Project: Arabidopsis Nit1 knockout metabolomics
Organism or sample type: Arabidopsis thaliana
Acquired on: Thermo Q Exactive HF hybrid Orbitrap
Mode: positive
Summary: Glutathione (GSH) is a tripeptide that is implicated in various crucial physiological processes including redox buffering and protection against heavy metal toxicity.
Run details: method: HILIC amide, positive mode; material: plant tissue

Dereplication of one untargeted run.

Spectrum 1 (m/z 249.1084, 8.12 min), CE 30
196.0606|100 "C9H10NO4+ loss of 2 H2O + NH3"; 213.0872|41 "C9H13N2O4+ loss of 2 H2O"; 150.0551|27 "C8H8NO2+ loss of CH9NO4"; 168.0657|24 "C8H10NO3+ loss of CH7NO3"; 130.0500|20 "C5H8NO3+ loss of C4H9NO3"; 214.0712|11 "C9H12NO5+ loss of H2O + NH3"; 178.0500|10 "C9H8NO3+ loss of H9NO3"; 152.0707|10 "C8H10NO2+ loss of CH7NO4"; 122.0602|10 "C7H8NO+ loss of C2H9NO5"; 86.0601|9 "C4H8NO+ loss of C5H9NO5"; 167.0811|8 "C8H11N2O2+ loss of CH6O4"; 140.0705|8 "C7H10NO2+ loss of C2H7NO4"; 84.0445|8 "C4H6NO+ loss of C5H11NO5"; 128.0343|6 "C5H6NO3+ loss of C4H11NO3"
-> Ion C9H17N2O6+, likely [M+H]+ of C9H16N2O6; structure open. Class: Carboxylic acids and derivatives.

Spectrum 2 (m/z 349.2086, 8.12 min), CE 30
175.1079|100 "C7H15N2O3+ loss of C7H14N2O3"; 112.0758|51 "C6H10NO+"; 187.0617|30 "C9H7N4O+ loss of C5H22O5"; 70.0653|13 "C4H8N+"; 129.1024|12 "C6H13N2O+"; 116.0706|5 "C5H10NO2+"; 289.1505|5 "C11H21N4O5+ loss of C3H8O"; 331.1621|3; 253.1291|3; 173.1400|2; 157.0970|1
-> The ion is C14H29N4O6+.

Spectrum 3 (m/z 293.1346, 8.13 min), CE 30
95.0492|100 "C6H7O+ loss of C5H14N2O6"; 257.1134|55 "C11H17N2O5+ loss of 2 H2O"; 222.0763|41 "C11H12NO4+ loss of H9NO3"; 239.1029|35 "C11H15N2O4+ loss of 3 H2O"; 130.0500|33 "C5H8NO3+ loss of C6H13NO4"; 275.1241|29 "C11H19N2O6+ loss of H2O"; 111.0441|27 "C6H7O2+ loss of C5H14N2O5"; 193.0974|25 "C10H13N2O2+ loss of CH8O5"; 240.0870|14 "C11H14NO5+ loss of 2 H2O + NH3"; 178.0866|13 "C10H12NO2+ loss of CH9NO5"; 176.0706|10 "C10H10NO2+ loss of CH11NO5"; 84.0446|7 "C4H6NO+"; 157.0610|7 "C6H9N2O3+ loss of C5H12O4"; 101.0710|7 "C4H9N2O+ loss of C7H12O6"
-> Ion C11H21N2O7+, likely [M+H]+ of C11H20N2O7; structure open.
